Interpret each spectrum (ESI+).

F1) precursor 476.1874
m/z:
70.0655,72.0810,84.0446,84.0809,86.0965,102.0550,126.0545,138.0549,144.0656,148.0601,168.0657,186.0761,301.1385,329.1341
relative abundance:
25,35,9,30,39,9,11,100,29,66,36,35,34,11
[M+H]+ of C19H29N3O11. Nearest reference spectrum (anNAM)-Ae, CC(=O)NC1C2OCC(O2)C(O)C1OC(C)C(=O)NC(C)C(=O)NC(CCC(=O)O)C(=O)O; the fit is partial, so an isomer is as likely. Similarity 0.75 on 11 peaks. tR 1.2 min.

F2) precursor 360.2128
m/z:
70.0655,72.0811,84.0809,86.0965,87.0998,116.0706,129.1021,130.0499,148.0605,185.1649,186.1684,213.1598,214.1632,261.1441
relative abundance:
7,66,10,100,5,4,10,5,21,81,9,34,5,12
C16H30N3O6+; most likely C16H29N3O6 as [M+H]+. No structure assigned. tR 0.8 min.
Ranked candidates for C16H29N3O6 [M+H]+: Ile-Val-Glu, CCC(C)C(N)C(=O)NC(C(=O)NC(CCC(=O)O)C(=O)O)C(C)C 0.48 | Leu-Val-Glu, CC(C)CC(N)C(=O)NC(C(=O)NC(CCC(=O)O)C(=O)O)C(C)C 0.06 | Val-Ile-Glu, CCC(C)C(NC(=O)C(N)C(C)C)C(=O)NC(CCC(=O)O)C(=O)O 0.04 | none of these 0.42

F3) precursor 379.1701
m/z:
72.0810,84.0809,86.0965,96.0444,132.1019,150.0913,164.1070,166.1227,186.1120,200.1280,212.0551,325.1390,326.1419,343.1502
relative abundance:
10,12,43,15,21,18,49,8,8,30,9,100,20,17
C15H27N2O9+; most likely C15H26N2O9 as [M+H]+. No structure assigned. tR 0.4 min.

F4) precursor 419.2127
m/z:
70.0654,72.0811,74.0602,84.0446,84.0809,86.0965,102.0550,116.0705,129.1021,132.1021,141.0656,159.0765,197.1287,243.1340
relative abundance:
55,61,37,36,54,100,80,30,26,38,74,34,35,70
C17H31N4O8+; most likely C17H30N4O8 as [M+H]+. No structure assigned. tR 1.3 min.

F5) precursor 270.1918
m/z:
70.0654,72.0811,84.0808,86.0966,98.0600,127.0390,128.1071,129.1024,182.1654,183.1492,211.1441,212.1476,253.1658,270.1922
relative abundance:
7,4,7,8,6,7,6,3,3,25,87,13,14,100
C12H24N5O2+; most likely C12H23N5O2 as [M+H]+. No structure assigned. Likely class: Carboxylic acids and derivatives. tR 0.7 min.
Ranked candidates for C12H23N5O2 [M+H]+: cyclo(L-Leu-Arg), CC(C)CC1NC(=O)C(CCCNC(=N)N)NC1=O 0.39 | CCC(C)C1NC(=O)C(CCCNC(=N)N)NC1=O (in silico) 0.04 | none of these 0.57

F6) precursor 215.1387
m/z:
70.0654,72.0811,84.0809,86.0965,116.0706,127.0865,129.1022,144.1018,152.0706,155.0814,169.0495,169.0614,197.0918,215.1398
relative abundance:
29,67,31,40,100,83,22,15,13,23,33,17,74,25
Composition C10H19N2O3+; not identified further. May be an in-source fragment. tR 0.6 min.

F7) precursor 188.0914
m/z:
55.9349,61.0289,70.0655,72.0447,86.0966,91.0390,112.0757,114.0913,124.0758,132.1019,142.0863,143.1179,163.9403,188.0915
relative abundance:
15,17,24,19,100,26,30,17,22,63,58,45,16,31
Composition C8H14NO4+; not identified further. tR 0.8 min.

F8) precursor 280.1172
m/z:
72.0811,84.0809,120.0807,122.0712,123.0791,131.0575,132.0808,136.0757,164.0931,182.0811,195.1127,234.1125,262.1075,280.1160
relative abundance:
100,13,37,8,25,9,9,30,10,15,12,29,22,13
Fragment formulas: 234.1125 C13H16NO3+, 136.0757 C8H10NO+, 120.0807 C8H10N+, 72.0811 C4H10N+. Composition C14H18NO5+; not identified further. tR 0.6 min.

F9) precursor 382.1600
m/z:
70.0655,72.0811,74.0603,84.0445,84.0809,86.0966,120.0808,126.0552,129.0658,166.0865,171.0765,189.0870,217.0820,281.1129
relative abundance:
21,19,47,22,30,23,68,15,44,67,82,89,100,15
Main product ions: 217.0820 C8H13N2O5+, 189.0870 C7H13N2O4+, 171.0765 C7H11N2O3+. C17H24N3O7+; most likely C17H23N3O7 as [M+H]+. No structure assigned. tR 1.4 min.
Ranked candidates for C17H23N3O7 [M+H]+: Asp-Thr-Phe, CC(O)C(NC(=O)C(N)CC(=O)O)C(=O)NC(Cc1ccccc1)C(=O)O 0.09 | Ser-Glu-Phe, NC(CO)C(=O)NC(CCC(=O)O)C(=O)NC(Cc1ccccc1)C(=O)O 0.07 | Glu-Ser-Phe, NC(CCC(=O)O)C(=O)NC(CO)C(=O)NC(Cc1ccccc1)C(=O)O 0.04 | none of these 0.80

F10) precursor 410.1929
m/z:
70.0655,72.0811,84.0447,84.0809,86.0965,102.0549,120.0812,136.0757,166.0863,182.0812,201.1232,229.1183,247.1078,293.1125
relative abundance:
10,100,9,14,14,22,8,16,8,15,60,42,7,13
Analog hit: Glu-Val-Phe | CC(C)C(NC(=O)C(N)CCC(=O)O)C(=O)NC(Cc1ccccc1)C(=O)O | [M+H]+ | delta +15.9949 | +O. (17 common, 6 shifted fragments) Likely C19H27N3O7, observed as [M+H]+. The formula is firmer than the structure. tR 1.3 min.

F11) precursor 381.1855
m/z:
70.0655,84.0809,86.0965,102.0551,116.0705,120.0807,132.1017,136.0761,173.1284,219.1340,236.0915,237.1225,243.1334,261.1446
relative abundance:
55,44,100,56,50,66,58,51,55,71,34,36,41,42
C15H29N2O9+; most likely C15H28N2O9 as [M+H]+. No structure assigned. Likely class: Carboxylic acids and derivatives. tR 1.0 min.

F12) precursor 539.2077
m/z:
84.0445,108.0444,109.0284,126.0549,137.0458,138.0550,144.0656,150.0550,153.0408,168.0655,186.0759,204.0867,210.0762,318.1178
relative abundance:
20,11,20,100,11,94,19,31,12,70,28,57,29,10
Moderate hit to (NAG)(DAM)-None, CC(=O)NC1C(OC2C(COC(C)=O)OC(O)C(NC(C)=O)C2OC(C)C(=O)O)OC(CO)C(O)C1O; C21H34N2O14 as [M+H]+. The formula is firmer than the structure. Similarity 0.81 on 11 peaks. tR 0.5 min.

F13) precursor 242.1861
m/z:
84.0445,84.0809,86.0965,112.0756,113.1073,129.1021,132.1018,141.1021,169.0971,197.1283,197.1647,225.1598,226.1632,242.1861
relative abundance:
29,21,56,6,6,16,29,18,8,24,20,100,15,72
Ion formula probably C12H24N3O2+. tR 0.7 min.
Ranked candidates for C12H23N3O2 [M+H]+: 3-(4-aminobutyl)-6-(2-methylpropyl)piperazine-2,5-dione, CC(C)CC1NC(=O)C(CCCCN)NC1=O 0.28 | 3-(4-aminobutyl)-6-[(2S)-butan-2-yl]piperazine-2,5-dione, CCC(C)C1NC(=O)C(CCCCN)NC1=O (in silico) 0.04 | none of these 0.68

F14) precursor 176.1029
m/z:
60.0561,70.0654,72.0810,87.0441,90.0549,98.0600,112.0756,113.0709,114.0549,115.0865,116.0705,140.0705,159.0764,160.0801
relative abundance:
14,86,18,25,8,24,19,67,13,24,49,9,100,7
Tentative: Citrulline (C6H13N3O3, [M+H]+), NC(=O)NCCCC(N)C(=O)O, or a close isomer. tR 0.3 min.

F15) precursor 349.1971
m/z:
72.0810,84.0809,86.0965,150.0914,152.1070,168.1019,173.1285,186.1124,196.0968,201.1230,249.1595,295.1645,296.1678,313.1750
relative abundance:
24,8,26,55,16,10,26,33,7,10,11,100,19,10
C15H29N2O7+; most likely C15H28N2O7 as [M+H]+. No structure assigned. Likely class: Carboxylic acids and derivatives. tR 0.5 min.

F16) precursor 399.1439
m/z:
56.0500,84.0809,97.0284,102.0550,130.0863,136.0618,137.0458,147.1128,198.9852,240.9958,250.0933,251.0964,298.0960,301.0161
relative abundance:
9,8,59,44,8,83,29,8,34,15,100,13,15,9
[M+H]+ of C15H22N6O5S. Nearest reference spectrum S-adenosyl-L-methionine, C[S+](CCC(N)C(=O)[O-])CC1OC(n2cnc3c(N)ncnc32)C(O)C1O; the fit is partial, so an isomer is as likely. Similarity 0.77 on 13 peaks. tR 0.3 min.

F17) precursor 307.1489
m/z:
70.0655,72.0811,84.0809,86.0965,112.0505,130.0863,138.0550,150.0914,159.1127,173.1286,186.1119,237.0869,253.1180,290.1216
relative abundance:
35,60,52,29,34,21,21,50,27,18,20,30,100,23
Ion formula probably C12H23N2O7+. This ion alone may not settle the call. tR 0.4 min.

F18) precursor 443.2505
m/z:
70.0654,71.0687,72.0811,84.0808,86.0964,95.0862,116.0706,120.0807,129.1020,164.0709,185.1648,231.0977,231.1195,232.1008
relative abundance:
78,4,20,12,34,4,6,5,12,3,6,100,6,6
C20H35N4O7+; most likely C20H34N4O7 as [M+H]+. No structure assigned. tR 1.2 min.

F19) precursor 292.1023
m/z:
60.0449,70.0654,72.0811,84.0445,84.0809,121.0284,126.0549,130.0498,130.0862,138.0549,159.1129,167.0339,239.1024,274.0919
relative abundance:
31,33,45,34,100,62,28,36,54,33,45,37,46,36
Fragments: 121.0284 C7H5O2+, 84.0809 C5H10N+. Composition C11H18NO8+; not identified further. tR 0.3 min.

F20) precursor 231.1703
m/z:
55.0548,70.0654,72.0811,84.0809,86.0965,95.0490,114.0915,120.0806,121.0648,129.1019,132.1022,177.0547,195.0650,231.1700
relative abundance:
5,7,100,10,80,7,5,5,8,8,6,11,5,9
[M+H]+ of C11H22N2O3. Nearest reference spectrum ValylIsoleucine, CCC(C)C(NC(=O)C(N)C(C)C)C(=O)O; the fit is partial, so an isomer is as likely. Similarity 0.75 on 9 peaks. tR 1.5 min.

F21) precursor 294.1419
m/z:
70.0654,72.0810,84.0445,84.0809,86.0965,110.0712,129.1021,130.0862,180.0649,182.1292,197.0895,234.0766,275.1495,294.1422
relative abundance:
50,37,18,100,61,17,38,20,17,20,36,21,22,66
C12H21N3NaO4+; most likely C12H21N3O4 as [M+Na]+. No structure assigned. This ion alone may not settle the call. tR 0.7 min.

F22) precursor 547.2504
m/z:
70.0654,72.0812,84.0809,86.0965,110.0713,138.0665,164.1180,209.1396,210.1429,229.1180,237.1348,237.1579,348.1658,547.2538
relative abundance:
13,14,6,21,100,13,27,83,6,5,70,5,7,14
Assigned ions: 164.1180 C9H14N3+, 110.0713 C5H8N3+, 86.0965 C5H12N+. C25H35N6O8+; most likely C25H34N6O8 as [M+H]+. No structure assigned. tR 0.8 min.
Ranked candidates for C25H34N6O8 [M+H]+: CC(C)C(NC(=O)C(N)Cc1cnc[nH]1)C(=O)NC(CCC(=O)O)C(=O)NC(Cc1ccc(O)cc1)C(=O)O (in silico) 0.22 | none of these 0.78

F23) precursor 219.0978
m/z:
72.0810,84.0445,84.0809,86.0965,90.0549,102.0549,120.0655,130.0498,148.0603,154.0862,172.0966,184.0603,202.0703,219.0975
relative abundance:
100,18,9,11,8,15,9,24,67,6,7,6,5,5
C8H15N2O5+; most likely C8H14N2O5 as [M+H]+. No structure assigned. Likely class: Carboxylic acids and derivatives. tR 0.3 min.
Ranked candidates for C8H14N2O5 [M+H]+: Alanine glutamate, CC(N)C(=O)NC(CCC(=O)O)C(=O)O 0.47 | none of these 0.53

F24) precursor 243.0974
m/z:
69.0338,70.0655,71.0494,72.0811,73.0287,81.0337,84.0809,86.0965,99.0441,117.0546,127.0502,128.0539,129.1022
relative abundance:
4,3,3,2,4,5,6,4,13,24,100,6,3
Putatively Thymidine (C10H14N2O5, [M+H]+): Cc1cn(C2CC(O)C(CO)O2)c(=O)[nH]c1=O. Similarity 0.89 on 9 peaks. tR 0.5 min.

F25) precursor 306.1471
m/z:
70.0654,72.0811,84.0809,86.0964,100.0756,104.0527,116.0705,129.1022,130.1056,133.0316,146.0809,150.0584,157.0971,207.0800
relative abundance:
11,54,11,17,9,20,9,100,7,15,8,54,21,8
C12H24N3O4S+; most likely C12H23N3O4S as [M+H]+. No structure assigned. Likely class: Carboxylic acids and derivatives. tR 1.0 min.
Ranked candidates for C12H23N3O4S [M+H]+: Val-Gly-Met, CSCCC(NC(=O)CNC(=O)C(N)C(C)C)C(=O)O 0.23 | Gly-Val-Met, CSCCC(NC(=O)C(NC(=O)CN)C(C)C)C(=O)O 0.10 | none of these 0.67

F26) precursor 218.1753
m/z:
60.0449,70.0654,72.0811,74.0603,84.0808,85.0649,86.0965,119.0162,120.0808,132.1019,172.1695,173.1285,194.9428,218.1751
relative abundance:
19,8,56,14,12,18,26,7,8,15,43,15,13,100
C11H24NO3+; most likely C11H23NO3 as [M+H]+. No structure assigned. tR 1.0 min.
Ranked candidates for C11H23NO3 [M+H]+: 3-hydroxy-2-(octylamino)propanoic acid, CCCCCCCCNC(CO)C(=O)O 0.07 | CC(C)CC(CO)NC(C(=O)O)C(C)C 0.03 | none of these 0.90

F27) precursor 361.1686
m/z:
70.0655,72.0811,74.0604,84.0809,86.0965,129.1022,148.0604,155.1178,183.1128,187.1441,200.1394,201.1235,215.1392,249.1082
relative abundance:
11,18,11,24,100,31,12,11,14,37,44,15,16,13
Fragments: 200.1394 C9H18N3O2+, 187.1441 C9H19N2O2+, 129.1022 C6H13N2O+, 86.0965 C5H12N+, 84.0809 C5H10N+, 72.0811 C4H10N+. C14H25N4O7+; most likely C14H24N4O7 as [M+H]+. No structure assigned. tR 0.5 min.

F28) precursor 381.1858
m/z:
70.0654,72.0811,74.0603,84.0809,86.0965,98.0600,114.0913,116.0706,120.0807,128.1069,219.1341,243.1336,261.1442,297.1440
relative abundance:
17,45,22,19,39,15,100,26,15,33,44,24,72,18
C15H29N2O9+; most likely C15H28N2O9 as [M+H]+. No structure assigned. tR 0.6 min.

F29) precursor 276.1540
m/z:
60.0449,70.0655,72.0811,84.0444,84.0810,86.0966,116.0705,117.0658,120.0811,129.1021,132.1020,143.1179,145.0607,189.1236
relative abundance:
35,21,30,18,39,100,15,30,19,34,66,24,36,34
Assigned ions: 132.1020 C6H14NO2+, 86.0966 C5H12N+, 84.0810 C5H10N+. C11H22N3O5+; most likely C11H21N3O5 as [M+H]+. No structure assigned. tR 0.8 min.
Ranked candidates for C11H21N3O5 [M+H]+: Ser-Gly-Leu, CC(C)CC(NC(=O)CNC(=O)C(N)CO)C(=O)O 0.45 | Ser-Gly-Ile, CCC(C)C(NC(=O)CNC(=O)C(N)CO)C(=O)O 0.05 | none of these 0.50

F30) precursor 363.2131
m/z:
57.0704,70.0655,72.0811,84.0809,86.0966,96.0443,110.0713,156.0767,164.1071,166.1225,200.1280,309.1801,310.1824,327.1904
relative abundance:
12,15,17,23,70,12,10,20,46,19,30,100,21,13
C16H31N2O7+; most likely C16H30N2O7 as [M+H]+. No structure assigned. tR 0.8 min.

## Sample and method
Species: Mus musculus
MS platform: Q Exactive
Preparation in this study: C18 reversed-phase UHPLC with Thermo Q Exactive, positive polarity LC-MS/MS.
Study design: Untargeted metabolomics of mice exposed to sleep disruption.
Treatment: sleep disruption (group not specified)
Method: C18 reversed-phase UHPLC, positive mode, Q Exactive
Strain: C57BL/6N
Data set: ONR MouseStudy
